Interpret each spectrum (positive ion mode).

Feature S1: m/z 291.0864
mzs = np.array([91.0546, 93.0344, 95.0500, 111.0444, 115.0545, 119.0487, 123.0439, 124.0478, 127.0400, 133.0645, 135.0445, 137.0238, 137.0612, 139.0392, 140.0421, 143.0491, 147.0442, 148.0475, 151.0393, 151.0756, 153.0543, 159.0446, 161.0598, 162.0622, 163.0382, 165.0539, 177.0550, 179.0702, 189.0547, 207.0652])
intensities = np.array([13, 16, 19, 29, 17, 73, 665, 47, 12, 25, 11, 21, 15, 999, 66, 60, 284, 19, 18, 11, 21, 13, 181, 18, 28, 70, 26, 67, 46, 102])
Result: Neutral formula C15H14O6 ([M+H]+); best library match epicatechin, SMILES O1c2cc(O)cc(O)c2CC(O)C1c1ccc(O)c(O)c1. The spectrum does not separate it from 3`,4,4`,5,7-Pentahydroxyflavan (Oc1cc(O)c2c(c1)OC(c1ccc(O)c(O)c1)CC2O). RT 3.5 min.
Assigned peaks: 207.0652: C11H11O4+ loss of C4H4O2 | 189.0547: C11H9O3+ | 179.0702: C10H11O3+ | 177.0550: C10H9O3+ | 165.0539: C9H9O3+ | 163.0382: C9H7O3+ | 161.0598: C10H9O2+ | 159.0446: C10H7O2+ | 153.0543: C8H9O3+ | 151.0393: C8H7O3+ | 147.0442: C9H7O2+ | 143.0491: C10H7O+ | 139.0392: C7H7O3+ | 137.0238: C7H5O3+ | 135.0445: C8H7O2+ | 133.0645: C9H9O+ | 127.0400: C6H7O3+ | 123.0439: C7H7O2+ | 119.0487: C8H7O+ | 115.0545: C9H7+ | 111.0444: C6H7O2+

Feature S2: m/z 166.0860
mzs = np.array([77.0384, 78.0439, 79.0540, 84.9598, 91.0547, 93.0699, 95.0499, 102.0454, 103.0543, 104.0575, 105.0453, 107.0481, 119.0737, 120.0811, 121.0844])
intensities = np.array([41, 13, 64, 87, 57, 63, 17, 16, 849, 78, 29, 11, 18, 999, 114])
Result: Putatively Phenylalanine (C9H11NO2, [M+H]+): NC(Cc1ccccc1)C(=O)O. Compound class: Organic acids and derivatives / Carboxylic acids and derivatives. RT 0.7 min.
Assigned peaks: 120.0811: C8H10N+ phenylalanine immonium | 103.0543: C8H7+ loss of CH5NO2 | 93.0699: C7H9+ (piece *Cc1ccccc1) | 91.0547: C7H7+ benzyl/tropylium | 79.0540: C6H7+ (piece *c1ccccc1)

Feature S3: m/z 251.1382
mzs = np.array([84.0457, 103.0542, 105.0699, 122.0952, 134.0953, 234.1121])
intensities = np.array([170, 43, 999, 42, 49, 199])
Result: Likely formula C13H18N2O3 ([M+H]+, ion C13H19N2O3+). Class: Carboxylic acids and derivatives. RT 3.1 min.
Chance of each structure for C13H18N2O3 [M+H]+: 0.23 2-amino-5-oxo-5-(2-phenylethylamino)pentanoic acid, NC(CCC(=O)NCCc1ccccc1)C(=O)O (in silico) | 0.77 something else
Assigned peaks: 234.1121: C13H16NO3+ loss of NH3 | 105.0699: C8H9+ | 103.0542: C8H7+

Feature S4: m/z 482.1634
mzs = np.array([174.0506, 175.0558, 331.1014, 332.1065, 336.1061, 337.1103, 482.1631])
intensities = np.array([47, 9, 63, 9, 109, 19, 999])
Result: Likely formula C20H29NO11 ([M+Na]+, ion C20H29NNaO11+). Another ion of the same compound would help confirm this. RT 0.8 min.
Assigned peaks: 482.1631: C20H29NNaO11+ (precursor) | 336.1061: C14H19NNaO7+

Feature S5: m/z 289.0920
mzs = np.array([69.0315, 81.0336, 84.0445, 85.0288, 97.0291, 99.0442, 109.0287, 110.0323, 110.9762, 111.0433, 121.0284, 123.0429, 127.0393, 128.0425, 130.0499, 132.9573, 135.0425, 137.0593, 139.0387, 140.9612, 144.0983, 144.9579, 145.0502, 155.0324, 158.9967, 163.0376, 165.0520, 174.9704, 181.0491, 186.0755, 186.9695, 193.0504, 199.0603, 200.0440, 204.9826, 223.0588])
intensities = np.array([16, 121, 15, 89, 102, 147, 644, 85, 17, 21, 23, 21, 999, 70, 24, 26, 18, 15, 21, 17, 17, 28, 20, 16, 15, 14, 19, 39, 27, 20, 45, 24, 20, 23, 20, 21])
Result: The ion is C12H17O8+. RT 0.3 min.
Assigned peaks: 127.0393: C6H7O3+ | 109.0287: C6H5O2+ | 99.0442: C5H7O2+ | 97.0291: C5H5O2+ | 85.0288: C4H5O2+ | 81.0336: C5H5O+

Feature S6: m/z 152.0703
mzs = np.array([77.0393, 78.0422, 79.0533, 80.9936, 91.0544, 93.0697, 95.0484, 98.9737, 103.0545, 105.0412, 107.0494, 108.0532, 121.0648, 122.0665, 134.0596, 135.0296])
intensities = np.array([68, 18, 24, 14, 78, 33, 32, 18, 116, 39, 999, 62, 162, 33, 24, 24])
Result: The ion is C8H10NO2+. RT 0.5 min.
Assigned peaks: 107.0494: C7H7O+ loss of CH3NO | 91.0544: C7H7+ loss of CH3NO2 | 77.0393: C6H5+ loss of C2H5NO2

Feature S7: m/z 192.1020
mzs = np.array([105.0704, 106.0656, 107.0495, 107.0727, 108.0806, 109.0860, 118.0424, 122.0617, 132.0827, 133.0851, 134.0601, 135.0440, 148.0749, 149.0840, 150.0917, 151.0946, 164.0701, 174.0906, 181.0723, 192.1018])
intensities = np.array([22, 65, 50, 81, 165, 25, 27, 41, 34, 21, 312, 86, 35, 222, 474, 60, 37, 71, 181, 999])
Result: The ion is C11H14NO2+. Class: Pyridines and derivatives. RT 3.4 min.
Assigned peaks: 192.1018: C11H14NO2+ (precursor) | 174.0906: C11H12NO+ loss of H2O | 164.0701: C9H10NO2+ loss of C2H4 | 150.0917: C9H12NO+ loss of C2H2O | 149.0840: C9H11NO+• | 148.0749: C9H10NO+ loss of C2H4O | 135.0440: C8H7O2+ loss of C3H7N | 134.0601: C8H8NO+ loss of C3H6O | 108.0806: C7H10N+ loss of C4H4O2 | 107.0727: C7H9N+• | 107.0495: C7H7O+ loss of C4H7NO | 106.0656: C7H8N+ loss of C4H6O2 | 105.0704: C8H9+ loss of C3H5NO2

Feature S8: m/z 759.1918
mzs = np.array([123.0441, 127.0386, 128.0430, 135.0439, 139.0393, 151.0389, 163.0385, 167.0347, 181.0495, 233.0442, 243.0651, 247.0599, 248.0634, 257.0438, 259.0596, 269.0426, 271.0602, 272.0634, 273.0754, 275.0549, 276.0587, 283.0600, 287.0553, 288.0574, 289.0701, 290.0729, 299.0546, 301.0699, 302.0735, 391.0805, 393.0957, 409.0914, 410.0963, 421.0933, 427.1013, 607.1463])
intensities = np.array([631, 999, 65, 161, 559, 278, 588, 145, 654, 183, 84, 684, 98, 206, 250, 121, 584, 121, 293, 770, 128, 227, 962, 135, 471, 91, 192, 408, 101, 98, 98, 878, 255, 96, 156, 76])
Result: Likely formula C39H34O16 ([M+H]+, ion C39H35O16+). Class: Flavonoids. RT 4.3 min.
Assigned peaks: 607.1463: C31H27O13+ | 427.1013: C22H19O9+ | 421.0933: C23H17O8+ | 409.0914: C22H17O8+ | 393.0957: C22H17O7+ | 391.0805: C22H15O7+ | 301.0699: C16H13O6+ | 299.0546: C16H11O6+ | 289.0701: C15H13O6+ | 287.0553: C15H11O6+ | 283.0600: C16H11O5+ | 275.0549: C14H11O6+ | 273.0754: C15H13O5+ | 271.0602: C15H11O5+ | 259.0596: C14H11O5+ | 257.0438: C14H9O5+ | 247.0599: C13H11O5+ | 243.0651: C14H11O4+ | 233.0442: C12H9O5+ | 181.0495: C9H9O4+ | 167.0347: C8H7O4+ | 163.0385: C9H7O3+ | 151.0389: C8H7O3+ | 139.0393: C7H7O3+ | 135.0439: C8H7O2+ | 127.0386: C6H7O3+ | 123.0441: C7H7O2+

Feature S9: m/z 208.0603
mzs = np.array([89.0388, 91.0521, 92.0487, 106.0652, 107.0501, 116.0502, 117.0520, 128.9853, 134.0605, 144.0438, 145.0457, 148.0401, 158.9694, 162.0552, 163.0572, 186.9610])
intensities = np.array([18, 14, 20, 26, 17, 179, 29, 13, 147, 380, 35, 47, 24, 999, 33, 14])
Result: The ion is C10H10NO4+. Class: Indoles and derivatives. May be an in-source fragment. RT 2.9 min.
Assigned peaks: 162.0552: C9H8NO2+ loss of CH2O2 | 148.0401: C8H6NO2+ loss of C2H4O2 | 144.0438: C9H6NO+ loss of CH2O2 + H2O | 134.0605: C8H8NO+ loss of C2H2O3 | 116.0502: C8H6N+ loss of C2H4O4

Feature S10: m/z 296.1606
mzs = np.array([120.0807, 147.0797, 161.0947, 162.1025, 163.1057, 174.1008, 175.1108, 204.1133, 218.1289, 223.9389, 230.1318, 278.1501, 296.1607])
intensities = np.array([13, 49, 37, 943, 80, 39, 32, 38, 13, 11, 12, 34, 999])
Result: Likely formula C14H21N3O4 ([M+H]+, ion C14H22N3O4+). RT 3.4 min.
Chance of each structure for C14H21N3O4 [M+H]+: 0.19 Cc1cc2nc(N)n(CC(O)C(O)C(O)CO)c2cc1C (in silico) | 0.81 something else
Assigned peaks: 296.1607: C14H22N3O4+ (precursor) | 204.1133: C11H14N3O+ loss of C3H8O3 | 162.1025: C9H12N3+ | 147.0797: C10H11O+

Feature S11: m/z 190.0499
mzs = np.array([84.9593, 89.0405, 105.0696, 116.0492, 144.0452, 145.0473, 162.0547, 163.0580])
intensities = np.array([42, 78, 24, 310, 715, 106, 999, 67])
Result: Level 2: Kynurenic acid | C10H7NO3 | [M+H]+ | c1(O)cc(C(=O)O)nc2ccccc12. RT 2.5 min.
Assigned peaks: 162.0547: C9H8NO2+ loss of CO | 144.0452: C9H6NO+ loss of CH2O2 | 116.0492: C8H6N+ loss of C2H2O3

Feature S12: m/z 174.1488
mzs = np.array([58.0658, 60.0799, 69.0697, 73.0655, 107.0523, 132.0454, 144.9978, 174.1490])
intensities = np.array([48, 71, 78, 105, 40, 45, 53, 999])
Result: Likely formula C9H19NO2 ([M+H]+, ion C9H20NO2+). RT 0.5 min.
Assigned peaks: 174.1490: C9H20NO2+ (precursor) | 73.0655: C4H9O+ | 69.0697: C5H9+ | 60.0799: C3H10N+ | 58.0658: C3H8N+

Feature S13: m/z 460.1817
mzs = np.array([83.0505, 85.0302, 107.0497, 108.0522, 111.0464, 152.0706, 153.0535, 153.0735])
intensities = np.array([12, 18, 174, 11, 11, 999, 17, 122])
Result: The ion is C20H30NO11+. RT 0.8 min.
Assigned peaks: 152.0706: C8H10NO2+ | 107.0497: C7H7O+

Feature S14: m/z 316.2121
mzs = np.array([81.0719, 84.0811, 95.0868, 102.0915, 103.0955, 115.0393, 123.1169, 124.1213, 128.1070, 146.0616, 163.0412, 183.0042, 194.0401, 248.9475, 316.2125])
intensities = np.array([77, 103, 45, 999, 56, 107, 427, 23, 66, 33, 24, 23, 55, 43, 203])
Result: Likely formula C16H29NO5 ([M+H]+, ion C16H30NO5+). Class: Fatty Acyls. RT 3.3 min.
Chance of each structure for C16H29NO5 [M+H]+: 0.11 COC(=O)CCC(=O)OCCN1C(C)(C)CC(O)CC1(C)C | 0.03 CC1(C)CC(OC(=O)CCCC(=O)O)CC(C)(C)N1CCO (in silico) | 0.03 COC(=O)CCC(=O)OC1CC(C)(C)N(CCO)C(C)(C)C1 (in silico) | 0.83 something else
Assigned peaks: 316.2125: C16H30NO5+ (precursor) | 128.1070: C7H14NO+ | 123.1169: C9H15+ | 115.0393: C5H7O3+ | 102.0915: C5H12NO+ | 84.0811: C5H10N+

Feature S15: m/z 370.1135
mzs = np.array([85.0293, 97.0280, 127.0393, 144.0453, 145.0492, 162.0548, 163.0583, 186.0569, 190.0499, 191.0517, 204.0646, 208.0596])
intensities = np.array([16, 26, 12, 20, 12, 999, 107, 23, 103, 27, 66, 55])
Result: Likely formula C16H19NO9 ([M+H]+, ion C16H20NO9+). RT 2.9 min.
Chance of each structure for C16H19NO9 [M+H]+: 0.11 7-hydroxy-2-oxindole-3-acetic acid beta-glucoside, O=C(O)CC1C(=O)Nc2c(OC3OC(CO)C(O)C(O)C3O)cccc21 | 0.89 something else
Assigned peaks: 208.0596: C10H10NO4+ | 190.0499: C10H8NO3+ | 162.0548: C9H8NO2+

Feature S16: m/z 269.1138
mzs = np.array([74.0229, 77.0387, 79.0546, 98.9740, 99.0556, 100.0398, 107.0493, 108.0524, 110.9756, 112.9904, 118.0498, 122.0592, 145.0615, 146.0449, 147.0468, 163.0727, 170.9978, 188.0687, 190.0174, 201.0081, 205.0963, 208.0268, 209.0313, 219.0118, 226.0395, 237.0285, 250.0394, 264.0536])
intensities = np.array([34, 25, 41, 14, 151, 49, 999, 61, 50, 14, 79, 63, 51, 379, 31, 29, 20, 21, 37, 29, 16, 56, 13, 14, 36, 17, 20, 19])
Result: Likely formula C12H16N2O5 ([M+H]+, ion C12H17N2O5+). RT 1.0 min.
Assigned peaks: 146.0449: C5H8NO4+ | 145.0615: C5H9N2O3+ | 122.0592: C7H8NO+ | 118.0498: C4H8NO3+ | 107.0493: C7H7O+ | 100.0398: C4H6NO2+ | 99.0556: C4H7N2O+ | 79.0546: C6H7+

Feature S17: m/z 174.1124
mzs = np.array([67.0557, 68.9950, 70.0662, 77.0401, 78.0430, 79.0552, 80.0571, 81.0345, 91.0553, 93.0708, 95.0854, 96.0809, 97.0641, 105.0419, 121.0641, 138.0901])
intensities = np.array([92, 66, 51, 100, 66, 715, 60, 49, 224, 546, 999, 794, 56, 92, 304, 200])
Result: Likely formula C8H15NO3 ([M+H]+, ion C8H16NO3+). RT 0.4 min.
Chance of each structure for C8H15NO3 [M+H]+: 0.16 NC(=O)CC1(O)CCC(O)CC1 (in silico) | 0.06 2-(4-amino-1-hydroxycyclohexyl)acetic acid, NC1CCC(O)(CC(=O)O)CC1 | 0.78 something else
Assigned peaks: 121.0641: C8H9O+ loss of 2 H2O + NH3 | 97.0641: C6H9O+ loss of C2H7NO2 | 96.0809: C6H10N+ loss of C2H6O3 | 95.0854: C7H11+ loss of CH5NO3 | 93.0708: C7H9+ loss of CH7NO3 | 91.0553: C7H7+ loss of CH9NO3 | 81.0345: C5H5O+ loss of C3H11NO2 | 79.0552: C6H7+ loss of C2H9NO3 | 70.0662: C4H8N+

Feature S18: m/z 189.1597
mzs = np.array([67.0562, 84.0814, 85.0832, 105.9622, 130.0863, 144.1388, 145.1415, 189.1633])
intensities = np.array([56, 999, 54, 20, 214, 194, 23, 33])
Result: The ion is C9H21N2O2+. Class: Carboxylic acids and derivatives. RT 0.2 min.
Assigned peaks: 144.1388: C8H18NO+ loss of CH3NO | 130.0863: C6H12NO2+ loss of C3H9N | 84.0814: C5H10N+

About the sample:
Source given for the study: food metagenome
Instrument: maXis
Preparation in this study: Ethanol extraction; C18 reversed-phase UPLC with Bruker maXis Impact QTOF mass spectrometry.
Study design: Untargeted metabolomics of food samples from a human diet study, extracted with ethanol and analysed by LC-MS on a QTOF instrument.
Run details: extract: ethanol; material: food; method: C18 RP-UPLC, Bruker maXis Impact QTOF
Project: ONR - Human Diet - QTOF
